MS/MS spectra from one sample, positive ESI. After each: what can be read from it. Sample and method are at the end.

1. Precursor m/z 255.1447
# >15%
125.0703 [C6H9N2O+]; 167.1175 [C9H15N2O+ loss of C2H4N2O2]; 195.1124 [C10H15N2O2+ loss of CH4N2O]
# <15%
70.0668; 98.0613; 114.0907; 122.0970; 168.1226; 196.1156; 238.1194
Assignment: Composition C11H19N4O3+; not identified further. (p = 0.99). RT = 34 s.
Structure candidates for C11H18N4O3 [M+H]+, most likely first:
- NC(O)=NCCCC1NC(=O)C2CCCN2C1=O (in silico) (0.12)
- not listed (0.88)

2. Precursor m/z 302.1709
# >15%
70.0678; 157.0988; 215.1382 [C10H19N2O3+ loss of C3H5NO2]
# <15%
84.0824; 110.0736; 121.0266; 136.0759 [C8H10NO+]; 139.0925; 160.0703; 169.1329 [C9H17N2O+]; 185.0935 [C11H11N3+•]; 213.0805; 216.1416; 255.1061
Assignment: Composition C13H24N3O5+; not identified further. Another ion of the same compound would help confirm this. (p = 0.91). RT = 34 s

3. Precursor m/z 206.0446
# >15%
132.0441 [C8H6NO+ loss of C2H2O3]; 160.0384 [C9H6NO2+ loss of CH2O2]; 178.0496 [C9H8NO3+ loss of CO]
# <15%
104.0490 [C7H6N+]; 115.0546; 118.0646; 132.0797; 133.0463; 143.0716; 144.0797; 146.0599; 179.0524; 206.0448 [precursor]
Assignment: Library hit: xanthurenic acid; C10H7NO4; [M+H]+; O=C(O)c1cc(O)c2cccc(O)c2n1. Belongs to Organoheterocyclic compounds > Quinolines and derivatives. RT = 63 s

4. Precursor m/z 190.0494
# >15%
116.0488 [C8H6N+ loss of C2H2O3]; 144.0448 [C9H6NO+ loss of CH2O2]; 162.0544 [C9H8NO2+ loss of CO]
# <15%
89.0390 [C7H5+]; 134.0607 [C8H8NO+ loss of C2O2]; 163.0588; 190.0510 [precursor]
Assignment: [M+H]+ of Kynurenic acid (C10H7NO3); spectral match. O=C(O)c1cc(O)c2ccccc2n1 Regioisomers cannot be ruled out by MS2. Belongs to Organoheterocyclic compounds > Quinolines and derivatives. RT = 79 s

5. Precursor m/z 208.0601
# >15%
134.0596 [C8H8NO+ loss of C2H2O3]; 144.0443 [C9H6NO+ loss of CH2O2 + H2O]; 162.0547 [C9H8NO2+ loss of CH2O2]
# <15%
92.0499; 107.0504; 116.0488; 135.0632; 145.0477; 148.0385 [C8H6NO2+ loss of C2H4O2]; 163.0581
Assignment: Level 3: related to the [M+H]+ ion of 2-oxo-1,2,3,4-tetrahydroquinoline-4-carboxylic acid, O=C1CC(C(=O)O)c2ccccc2N1, with +O (+15.9949 Da). That gives C10H9NO4 ([M+H]+). Suggests an extra oxygen (hydroxylated or oxidized form). Treat the relationship as a lead only. RT = 102 s

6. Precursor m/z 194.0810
# >15%
91.0547 [C7H7+]; 135.0440 [C8H7O2+ loss of C2H5NO]
# <15%
92.0582; 107.0478
Assignment: Composition C10H12NO3+; not identified further. (p = 1.00). RT = 136 s

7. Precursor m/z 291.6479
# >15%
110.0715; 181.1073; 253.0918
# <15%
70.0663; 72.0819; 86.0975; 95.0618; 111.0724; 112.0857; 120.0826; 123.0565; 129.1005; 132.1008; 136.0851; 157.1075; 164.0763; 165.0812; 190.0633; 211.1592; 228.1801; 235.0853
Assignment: Unknown. RT = 142 s

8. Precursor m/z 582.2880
# >15%
110.0718 [C5H8N3+]; 181.1072; 253.0924; 330.2016; 582.2876 [precursor]
# <15%
136.0866 [C7H10N3+]; 138.0648; 164.0815 [C8H10N3O+]; 171.1133 [C8H15N2O2+]; 185.0938; 199.1089; 213.0873; 215.1376; 225.0982 [C9H13N4O3+]; 233.1482; 235.0836; 236.0678 [C11H6N7+]; 254.0943; 255.0947; 294.1821; 312.1945; 314.1364 [C14H16N7O2+]; 331.2079; 332.1351; 354.1782; 371.2020; 423.1958; 427.2171; 445.2300; 446.2276; 451.1923; 564.2877
Assignment: C25H40N7O9+; most likely C25H39N7O9 as [M+H]+. No structure assigned. Likely class: Polypeptides. (p = 0.98). RT = 143 s

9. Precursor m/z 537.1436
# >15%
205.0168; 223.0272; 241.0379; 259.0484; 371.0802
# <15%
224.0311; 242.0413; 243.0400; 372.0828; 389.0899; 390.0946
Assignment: Unknown. RT = 158 s

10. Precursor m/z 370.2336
# >15%
110.0711 [C5H8N3+]; 156.0769 [C6H10N3O2+]; 223.0264; 241.0373; 324.2275 [C17H30N3O3+ loss of CH2O2]; 370.2331 [precursor]
# <15%
83.0603; 84.0457; 84.0817; 86.0976; 95.0603 [C5H7N2+]; 95.0881; 111.0740; 112.0863 [C5H10N3+]; 120.0801 [C8H10N+]; 129.0657 [C5H9N2O2+]; 129.1007; 132.1028; 136.0757; 152.1073 [C9H14NO+]; 157.0789; 159.0912; 169.1339 [C9H17N2O+]; 183.1141; 187.0048; 188.0687; 196.1454; 197.1268; 205.0174; 214.1559; 224.0297; 242.0377; 259.0467; 325.2305; 326.2439 [C17H32N3O3+ loss of CO2]; 355.2337
Assignment: Composition C18H32N3O5+; not identified further. (p = 0.94). RT = 174 s

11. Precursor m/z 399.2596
# >15%
70.0665; 120.0812 [C8H10N+]; 129.1014 [C6H13N2O+]; 143.1183 [C7H15N2O+]; 229.1540 [C11H21N2O3+]; 230.1618
# <15%
84.0823; 86.0977; 110.0705 [C5H8N3+]; 130.0855 [C6H12NO2+]; 136.0736; 156.0790; 157.0961 [C7H13N2O2+]; 158.1190; 167.0802; 171.1149; 173.1269; 185.1657; 187.1085; 211.1461; 213.0949; 215.1404; 255.1638; 288.1964 [C18H26NO2+]
Assignment: C19H35N4O5+; most likely C19H34N4O5 as [M+H]+. No structure assigned. (p = 0.95). RT = 178 s.
Structure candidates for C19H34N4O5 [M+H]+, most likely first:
- CCC(C)C(NC(=O)C1CCCN1C(=O)C(NC(=O)C(C)N)C(C)C)C(=O)O (0.18)
- CCC(C)C(NC(=O)C1CCCN1C(=O)C(NC(=O)CN)C(C)CC)C(=O)O (in silico) (0.03)
- not listed (0.79)

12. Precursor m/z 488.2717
# >15%
86.0979; 102.0555 [C4H8NO2+]; 157.0601 [C6H9N2O3+]; 181.0607 [C8H9N2O3+]; 199.0710 [C8H11N2O4+]; 216.0974 [C8H14N3O4+]; 244.0932 [C9H14N3O5+]; 245.1861 [C12H25N2O3+]
# <15%
84.0445 [C4H6NO+]; 87.0564; 110.0731; 120.0799 [C8H10N+]; 129.1024 [C6H13N2O+]; 132.1010 [C6H14NO2+]; 136.0746 [C8H10NO+]; 156.0743; 171.0757 [C7H11N2O3+]; 185.0555 [C7H9N2O4+]; 198.0865 [C8H12N3O3+]; 199.1816; 215.1382 [C10H19N2O3+]; 217.1011; 225.1209; 226.0813 [C9H12N3O4+]; 227.0653 [C9H11N2O5+]; 227.1021 [C10H15N2O4+]; 235.1088; 245.0937; 252.1371 [C17H18NO+]; 253.1188 [C12H17N2O4+]; 293.1597; 295.1294 [C14H19N2O5+]; 298.1396 [C13H20N3O5+]; 357.1762 [C15H25N4O6+]; 358.1794; 384.2126 [C18H30N3O6+]
Assignment: C21H38N5O8+; most likely C21H37N5O8 as [M+H]+. No structure assigned. (p = 0.93). RT = 187 s

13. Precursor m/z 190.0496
# >15%
116.0495 [C8H6N+ loss of C2H2O3]; 144.0437 [C9H6NO+ loss of CH2O2]; 162.0547 [C9H8NO2+ loss of CO]
# <15%
89.0392 [C7H5+]; 117.0526; 145.0468; 163.0582
Assignment: Putatively Kynurenic acid (C10H7NO3, [M+H]+): Oc1cc(C(=O)O)nc2ccccc12. Compound class: Quinolines and derivatives. RT = 202 s

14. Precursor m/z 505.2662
# >15%
70.0663; 120.0801 [C8H10N+]; 229.1539 [C11H21N2O3+]; 279.1341 [C14H19N2O4+]
# <15%
86.0966 [C5H12N+]; 102.0536; 116.0695; 121.0839; 129.1013 [C6H13N2O+]; 132.1006; 143.1173; 181.0987; 182.0774; 183.1465; 185.0917; 186.0924; 187.1083; 197.1264; 199.1045; 199.1805 [C11H23N2O+]; 209.0906; 215.1375; 226.1197; 230.1570; 231.1145; 233.1291; 249.1214; 250.1239; 263.1402; 277.1205; 280.1349; 292.1288; 350.1992; 379.1387; 410.1877
Assignment: C25H37N4O7+; most likely C25H36N4O7 as [M+H]+. No structure assigned. (p = 0.95). RT = 202 s

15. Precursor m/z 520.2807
# >15%
86.0966 [C5H12N+]; 120.0799 [C8H10N+]; 150.0583 [C5H12NO2S+]; 159.0917 [C10H11N2+]; 171.1131 [C8H15N2O2+]; 173.1281 [C8H17N2O2+]; 201.1225 [C9H17N2O3+]
# <15%
87.0991; 104.0514; 116.0685; 129.1009; 130.0670; 136.0764 [C8H10NO+]; 143.1202; 148.0744; 155.0851; 166.0800; 170.0573; 174.1318; 183.1120; 187.1072; 197.1280; 199.1781; 202.1279; 207.0780; 227.1085; 228.1363; 229.1185 [C10H17N2O4+]; 229.1557; 237.1206; 240.1323; 269.1229; 314.2082; 317.1050; 320.1609; 357.1365
Assignment: C22H42N5O7S+; most likely C22H41N5O7S as [M+H]+. No structure assigned. Likely class: Polypeptides. (p = 0.93). RT = 204 s

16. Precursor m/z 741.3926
# >15%
187.1072 [C8H15N2O3+]; 256.1419; 274.1396; 284.1381 [C16H18N3O2+]; 353.1610 [C19H21N4O3+]; 371.1713; 372.1734; 442.2076; 555.2927; 557.2725; 558.2728
# <15%
70.0658 [C4H8N+]; 125.0715 [C6H9N2O+]; 157.0953; 157.1329 [C8H17N2O+]; 159.0909 [C10H11N2+]; 185.0921 [C8H13N2O3+]; 185.1284 [C9H17N2O2+]; 242.1132 [C10H16N3O4+]; 254.1137; 257.1436; 275.1404; 282.1823; 285.1432; 301.1652; 343.1776; 424.1988; 440.2631; 468.2614; 527.2949; 528.3033; 537.2805; 539.2619; 556.2949; 559.2767; 741.3897 [precursor]
Assignment: C36H53N8O9+; most likely C36H52N8O9 as [M+H]+. No structure assigned. Likely class: Polypeptides. (p = 0.96). RT = 218 s.
Structure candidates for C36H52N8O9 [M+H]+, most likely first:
- CCC(C)C(NC(=O)C(C)N)C(=O)N1CCCC1C(=O)NC(Cc1c[nH]c2ccccc12)C(=O)NC(CO)C(=O)N1CCCC1C(=O)NC(C)C(=O)O (in silico) (0.12)
- not listed (0.88)

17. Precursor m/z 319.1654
# >15%
134.0594 [C8H8NO+]; 148.0751 [C9H10NO+]; 166.0858 [C9H12NO2+]; 194.0809 [C10H12NO3+]
# <15%
106.0654 [C7H8N+]; 120.0799; 124.0757 [C7H10NO+]; 132.0802; 135.0664; 136.0751 [C8H10NO+]; 149.0801; 150.0906; 167.0885; 176.0692; 177.0770; 178.0846; 195.0850; 259.1430
Assignment: C17H23N2O4+; most likely C17H22N2O4 as [M+H]+. No structure assigned. (p = 0.88). RT = 234 s

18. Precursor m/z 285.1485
# >15%
107.0497 [C7H7O+]; 133.0639 [C9H9O+]; 147.0789; 159.0789
# <15%
79.0558; 91.0558; 105.0700 [C8H9+]; 117.0685; 121.0634; 131.0498 [C9H7O+]; 131.0845 [C10H11+]; 132.0549; 144.0566; 145.0641 [C10H9O+]; 148.0821; 173.0934
Assignment: Composition C18H21O3+; not identified further. Another ion of the same compound would help confirm this. (p = 0.96). RT = 238 s

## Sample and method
Organism or sample type: Mus musculus
Acquired on: impact
Study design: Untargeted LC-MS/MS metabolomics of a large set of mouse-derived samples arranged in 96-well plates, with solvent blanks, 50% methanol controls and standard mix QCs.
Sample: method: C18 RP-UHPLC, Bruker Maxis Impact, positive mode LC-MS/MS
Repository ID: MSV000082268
